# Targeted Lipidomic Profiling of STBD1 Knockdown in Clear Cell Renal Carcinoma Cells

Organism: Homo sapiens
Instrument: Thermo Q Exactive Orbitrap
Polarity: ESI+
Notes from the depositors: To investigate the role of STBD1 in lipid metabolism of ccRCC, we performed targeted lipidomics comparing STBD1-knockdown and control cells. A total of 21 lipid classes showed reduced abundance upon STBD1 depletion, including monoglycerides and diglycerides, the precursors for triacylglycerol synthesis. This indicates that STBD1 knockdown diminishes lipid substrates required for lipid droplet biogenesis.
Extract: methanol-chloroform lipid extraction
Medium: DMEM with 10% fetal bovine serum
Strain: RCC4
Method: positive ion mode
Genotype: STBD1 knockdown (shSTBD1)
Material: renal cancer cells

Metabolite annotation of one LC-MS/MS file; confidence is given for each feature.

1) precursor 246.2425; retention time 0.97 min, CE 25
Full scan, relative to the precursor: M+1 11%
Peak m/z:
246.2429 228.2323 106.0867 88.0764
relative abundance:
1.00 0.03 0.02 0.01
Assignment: Ion formula C14H32NO2+; adduct and structure open. Estimated probability 1.00.
Peaks: 228.2323 C14H30NO+ | 246.2429 precursor

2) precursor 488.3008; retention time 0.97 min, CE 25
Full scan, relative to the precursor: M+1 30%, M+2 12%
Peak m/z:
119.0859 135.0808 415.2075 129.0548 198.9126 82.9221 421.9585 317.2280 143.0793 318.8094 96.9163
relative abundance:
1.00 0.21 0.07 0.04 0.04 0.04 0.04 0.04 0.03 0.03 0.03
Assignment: Ion formula C28H42NO6+; adduct and structure open. Estimated probability 0.96.
Peaks: 119.0859 C9H11+ | 129.0548 C6H9O3+ | 135.0808 C9H11O+

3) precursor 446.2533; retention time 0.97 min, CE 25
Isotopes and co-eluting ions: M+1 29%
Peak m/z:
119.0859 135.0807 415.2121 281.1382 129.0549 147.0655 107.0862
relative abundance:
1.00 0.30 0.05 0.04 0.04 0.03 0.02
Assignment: C25H36NO6+; most likely C25H32O6 as [M+NH4]+. No structure assigned. Estimated probability 0.90.
Peaks: 119.0859 C9H11+ | 135.0807 C9H11O+ | 415.2121 C24H31O6+
Ranked candidates for C25H32O6 [M+NH4]+: Cc1ccc(C2OC(C(O)CO)C3OC(c4ccc(C)c(C)c4)OC(C)C3O2)cc1C 0.13 | Cc1ccc(C2OC3COC(c4ccc(C(C)C)cc4)OC3C(C(O)CO)O2)cc1C 0.09 | Cc1ccc(C2OCC3OC(c4ccc(C(C)C)cc4)OC(C(O)CO)C3O2)cc1C 0.05 | something else 0.73

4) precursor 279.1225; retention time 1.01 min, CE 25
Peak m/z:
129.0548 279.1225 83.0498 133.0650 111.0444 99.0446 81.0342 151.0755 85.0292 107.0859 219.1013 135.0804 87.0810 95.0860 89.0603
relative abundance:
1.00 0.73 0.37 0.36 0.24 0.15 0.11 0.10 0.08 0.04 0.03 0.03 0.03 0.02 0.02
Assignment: Ion formula C15H19O5+; adduct and structure open. Estimated probability 0.98.
Peaks: 81.0342 C5H5O+ | 83.0498 C5H7O+ | 85.0292 C4H5O2+ | 99.0446 C5H7O2+ | 107.0859 C8H11+ | 111.0444 C6H7O2+ | 129.0548 C6H9O3+ | 133.0650 C9H9O+ | 151.0755 C9H11O2+ | 279.1225 precursor

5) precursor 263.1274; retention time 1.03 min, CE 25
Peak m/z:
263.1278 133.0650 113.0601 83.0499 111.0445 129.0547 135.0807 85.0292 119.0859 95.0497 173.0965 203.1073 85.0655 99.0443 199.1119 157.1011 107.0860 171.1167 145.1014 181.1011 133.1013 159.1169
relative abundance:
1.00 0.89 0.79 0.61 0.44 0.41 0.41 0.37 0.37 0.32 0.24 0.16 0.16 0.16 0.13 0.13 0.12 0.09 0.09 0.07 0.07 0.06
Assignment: Ion formula C15H19O4+; adduct and structure open. Estimated probability 0.99.
Peaks: 83.0499 C5H7O+ | 85.0292 C4H5O2+ | 85.0655 C5H9O+ | 95.0497 C6H7O+ | 99.0443 C5H7O2+ | 107.0860 C8H11+ | 111.0445 C6H7O2+ | 113.0601 C6H9O2+ | 119.0859 C9H11+ | 129.0547 C6H9O3+ | 133.0650 C9H9O+ | 133.1013 C10H13+ | 135.0807 C9H11O+ | 145.1014 C11H13+ | 157.1011 C12H13+ | 159.1169 C12H15+ | 171.1167 C13H15+ | 173.0965 C12H13O+ | 181.1011 C14H13+ | 199.1119 C14H15O+ | 203.1073 C13H15O2+ | 263.1278 precursor

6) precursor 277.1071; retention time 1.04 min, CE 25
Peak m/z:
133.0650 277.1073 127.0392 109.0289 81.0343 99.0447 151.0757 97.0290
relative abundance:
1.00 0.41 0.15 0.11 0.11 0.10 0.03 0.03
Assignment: Ion formula C15H17O5+; adduct and structure open. Estimated probability 0.99.
Peaks: 81.0343 C5H5O+ | 99.0447 C5H7O2+ | 109.0289 C6H5O2+ | 127.0392 C6H7O3+ | 133.0650 C9H9O+ | 277.1073 precursor

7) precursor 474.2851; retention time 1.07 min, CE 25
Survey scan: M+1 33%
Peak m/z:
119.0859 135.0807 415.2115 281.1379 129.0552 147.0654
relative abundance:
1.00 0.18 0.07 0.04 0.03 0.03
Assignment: Ion formula C27H40NO6+; adduct and structure open. Estimated probability 0.91.
Peaks: 119.0859 C9H11+ | 135.0807 C9H11O+

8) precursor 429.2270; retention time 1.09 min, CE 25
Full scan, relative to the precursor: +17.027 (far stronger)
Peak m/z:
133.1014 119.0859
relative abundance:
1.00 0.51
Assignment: Ion formula C25H33O6+; adduct and structure open. Estimated probability 0.99.
Peaks: 119.0859 C9H11+ | 133.1014 C10H13+

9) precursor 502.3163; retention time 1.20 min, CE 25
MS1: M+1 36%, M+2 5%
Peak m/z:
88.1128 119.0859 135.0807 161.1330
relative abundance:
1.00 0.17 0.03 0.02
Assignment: The ion is best explained as C29H44NO6+.
Peaks: 119.0859 C9H11+

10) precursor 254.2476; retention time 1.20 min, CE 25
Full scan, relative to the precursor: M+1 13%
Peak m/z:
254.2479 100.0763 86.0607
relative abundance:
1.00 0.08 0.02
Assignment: Ion formula C16H32NO+; adduct and structure open. Estimated probability 0.99.
Peaks: 86.0607 C4H8NO+ | 100.0763 C5H10NO+ | 254.2479 precursor

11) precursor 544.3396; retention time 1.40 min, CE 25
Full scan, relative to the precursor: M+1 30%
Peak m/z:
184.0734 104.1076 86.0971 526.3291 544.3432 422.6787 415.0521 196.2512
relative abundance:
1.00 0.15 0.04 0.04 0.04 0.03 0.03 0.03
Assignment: Fragments are those of a lysophosphatidylcholine. Mass fits LPC 20:4, C28H50NO7P, as [M+H]+.
Peaks: 86.0971 C5H12N+ | 104.1076 C5H14NO+ | 184.0734 C5H15NO4P+ | 544.3432 precursor

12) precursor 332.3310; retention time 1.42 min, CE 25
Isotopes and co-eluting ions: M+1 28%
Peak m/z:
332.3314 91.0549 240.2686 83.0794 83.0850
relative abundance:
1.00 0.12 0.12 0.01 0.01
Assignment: Benzyl-dimethyl-tetradecylammonium, CCCCCCCCCCCCCC[N+](C)(C)Cc1ccccc1 or a close isomer (C23H42N, [M]+). Estimated probability 0.97.
Peaks: 83.0850 C6H11+ | 91.0549 C7H7+ | 332.3314 precursor
Ranked candidates for C23H42N [M]+: Benzyl-dimethyl-tetradecylammonium, CCCCCCCCCCCCCC[N+](C)(C)Cc1ccccc1 0.97 | something else 0.03

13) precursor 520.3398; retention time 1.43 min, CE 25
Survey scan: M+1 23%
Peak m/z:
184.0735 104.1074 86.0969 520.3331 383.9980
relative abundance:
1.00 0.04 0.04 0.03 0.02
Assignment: Lipid: LPC 18:2 (C26H50NO7P, [M+H]+).
Peaks: 86.0969 C5H12N+ | 104.1074 C5H14NO+ | 184.0735 C5H15NO4P+

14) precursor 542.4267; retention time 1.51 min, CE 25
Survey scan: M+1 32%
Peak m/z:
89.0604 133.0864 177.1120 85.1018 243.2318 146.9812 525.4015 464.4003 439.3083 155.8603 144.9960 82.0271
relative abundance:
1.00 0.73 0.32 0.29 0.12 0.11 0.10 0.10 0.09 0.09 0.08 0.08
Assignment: C27H60NO9+; most likely C27H56O9 as [M+NH4]+. No structure assigned. Likely class: Organooxygen compounds. Estimated probability 0.90.
Peaks: 85.1018 C6H13+ | 89.0604 C4H9O2+ | 133.0864 C6H13O3+ | 525.4015 C27H57O9+

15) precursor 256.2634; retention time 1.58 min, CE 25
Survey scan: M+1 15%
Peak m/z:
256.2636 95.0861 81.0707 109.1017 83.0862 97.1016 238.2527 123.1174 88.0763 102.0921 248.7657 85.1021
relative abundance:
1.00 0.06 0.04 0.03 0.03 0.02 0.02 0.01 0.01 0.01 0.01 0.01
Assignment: Ion formula C16H34NO+; adduct and structure open. Estimated probability 1.00.
Peaks: 81.0707 C6H9+ | 83.0862 C6H11+ | 85.1021 C6H13+ | 88.0763 C4H10NO+ | 95.0861 C7H11+ | 97.1016 C7H13+ | 102.0921 C5H12NO+ | 109.1017 C8H13+ | 123.1174 C9H15+ | 256.2636 precursor

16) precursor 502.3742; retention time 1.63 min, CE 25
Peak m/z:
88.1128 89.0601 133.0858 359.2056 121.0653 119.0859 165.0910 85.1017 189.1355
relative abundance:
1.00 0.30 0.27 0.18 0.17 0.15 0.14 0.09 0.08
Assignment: Ion formula C27H52NO7+; adduct and structure open. Estimated probability 0.97.
Peaks: 85.1017 C6H13+ | 119.0859 C9H11+ | 121.0653 C8H9O+ | 165.0910 C10H13O2+

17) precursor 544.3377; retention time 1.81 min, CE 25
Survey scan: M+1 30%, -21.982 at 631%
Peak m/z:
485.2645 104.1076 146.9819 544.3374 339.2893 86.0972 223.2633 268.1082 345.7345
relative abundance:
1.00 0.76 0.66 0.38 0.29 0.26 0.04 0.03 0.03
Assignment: Lipid LPC 18:1 (C26H52NO7P, [M+Na]+), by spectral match. Double-bond position and branching are not determined.
Peaks: 86.0972 C5H12N+ | 104.1076 C5H14NO+ | 146.9819 C2H5NaO4P+ | 339.2893 C19H40NaO3+ | 485.2645 C23H43NaO7P+ | 544.3374 precursor

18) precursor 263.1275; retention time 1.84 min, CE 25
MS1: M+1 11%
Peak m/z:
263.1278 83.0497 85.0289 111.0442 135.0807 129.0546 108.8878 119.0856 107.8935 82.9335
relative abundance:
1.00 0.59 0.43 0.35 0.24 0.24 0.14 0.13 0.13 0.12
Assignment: Ion formula C15H19O4+; adduct and structure open. Estimated probability 0.99.
Peaks: 83.0497 C5H7O+ | 85.0289 C4H5O2+ | 111.0442 C6H7O2+ | 119.0856 C9H11+ | 129.0546 C6H9O3+ | 135.0807 C9H11O+ | 263.1278 precursor

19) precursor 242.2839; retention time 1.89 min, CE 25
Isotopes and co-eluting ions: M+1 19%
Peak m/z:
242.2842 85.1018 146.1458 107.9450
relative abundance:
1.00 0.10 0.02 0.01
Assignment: Ion formula C16H36N+; adduct and structure open. Estimated probability 0.97.
Peaks: 85.1018 C6H13+ | 242.2842 precursor

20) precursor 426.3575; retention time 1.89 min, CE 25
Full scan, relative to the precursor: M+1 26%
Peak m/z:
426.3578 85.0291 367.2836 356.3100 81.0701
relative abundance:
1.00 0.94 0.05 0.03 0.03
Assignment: Ion formula C25H48NO4+; adduct and structure open. Likely class: Fatty Acyls. Estimated probability 0.97.
Peaks: 85.0291 C4H5O2+ | 426.3578 precursor

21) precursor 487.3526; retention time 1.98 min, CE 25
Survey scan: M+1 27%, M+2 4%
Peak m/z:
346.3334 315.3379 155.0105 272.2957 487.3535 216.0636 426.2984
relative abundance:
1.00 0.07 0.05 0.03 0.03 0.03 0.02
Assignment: Formula C29H46N2O4 ([M+H]+), rings plus double bonds: 8. No structure assigned.

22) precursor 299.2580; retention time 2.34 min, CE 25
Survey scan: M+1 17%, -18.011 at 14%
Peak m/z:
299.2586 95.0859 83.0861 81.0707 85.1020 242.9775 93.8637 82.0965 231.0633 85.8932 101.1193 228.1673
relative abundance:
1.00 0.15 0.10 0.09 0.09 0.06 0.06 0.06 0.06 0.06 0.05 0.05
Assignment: Ion formula C18H35O3+; adduct and structure open. May be an in-source fragment. Estimated probability 1.00.
Peaks: 81.0707 C6H9+ | 83.0861 C6H11+ | 85.1020 C6H13+ | 95.0859 C7H11+ | 299.2586 precursor

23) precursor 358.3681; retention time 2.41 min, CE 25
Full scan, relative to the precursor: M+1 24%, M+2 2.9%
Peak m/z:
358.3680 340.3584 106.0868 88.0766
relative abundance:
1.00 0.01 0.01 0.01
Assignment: Ion formula C22H48NO2+; adduct and structure open. Estimated probability 1.00.
Peaks: 340.3584 C22H46NO+ | 358.3680 precursor

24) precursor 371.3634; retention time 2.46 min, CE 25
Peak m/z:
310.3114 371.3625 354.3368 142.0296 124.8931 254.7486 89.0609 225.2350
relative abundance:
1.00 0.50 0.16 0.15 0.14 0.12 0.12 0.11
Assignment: C22H47N2O2+; most likely C22H46N2O2 as [M+H]+. No structure assigned. Estimated probability 0.94.
Peaks: 310.3114 C20H40NO+ | 371.3625 precursor
Ranked candidates for C22H46N2O2 [M+H]+: N-[2-(2-hydroxyethylamino)ethyl]octadecanamide, CCCCCCCCCCCCCCCCCC(=O)NCCNCCO 0.43 | N-(2-aminoethyl)-N-(2-hydroxyethyl)octadecanamide, CCCCCCCCCCCCCCCCCC(=O)N(CCN)CCO 0.16 | something else 0.41

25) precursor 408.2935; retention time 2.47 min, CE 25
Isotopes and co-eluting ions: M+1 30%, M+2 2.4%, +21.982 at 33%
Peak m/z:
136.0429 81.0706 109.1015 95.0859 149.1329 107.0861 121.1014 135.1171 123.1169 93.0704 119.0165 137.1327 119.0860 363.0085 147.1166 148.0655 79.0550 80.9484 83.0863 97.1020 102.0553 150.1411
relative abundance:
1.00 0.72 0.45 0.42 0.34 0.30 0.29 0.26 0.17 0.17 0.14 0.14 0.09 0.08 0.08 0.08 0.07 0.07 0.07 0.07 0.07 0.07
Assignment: C24H42NO2S+; most likely C24H41NO2S as [M+H]+. No structure assigned. Estimated probability 0.97.
Peaks: 79.0550 C6H7+ | 81.0706 C6H9+ | 83.0863 C6H11+ | 93.0704 C7H9+ | 95.0859 C7H11+ | 97.1020 C7H13+ | 102.0553 C4H8NO2+ | 107.0861 C8H11+ | 109.1015 C8H13+ | 119.0165 C4H7O2S+ | 119.0860 C9H11+ | 121.1014 C9H13+ | 123.1169 C9H15+ | 135.1171 C10H15+ | 136.0429 C4H10NO2S+ | 137.1327 C10H17+ | 147.1166 C11H15+ | 149.1329 C11H17+
Ranked candidates for C24H41NO2S [M+H]+: COC(=O)C(N)CSCC=C(C)CCC=C(C)CCC=C(C)CCC=C(C)C 0.37 | COC(=O)C(CS)NCC=C(C)CCC=C(C)CCC=C(C)CCC=C(C)C 0.04 | COC(=O)C(N)CSC(C=C(C)CCC=C(C)C)CC=C(C)CCC=C(C)C 0.03 | something else 0.56
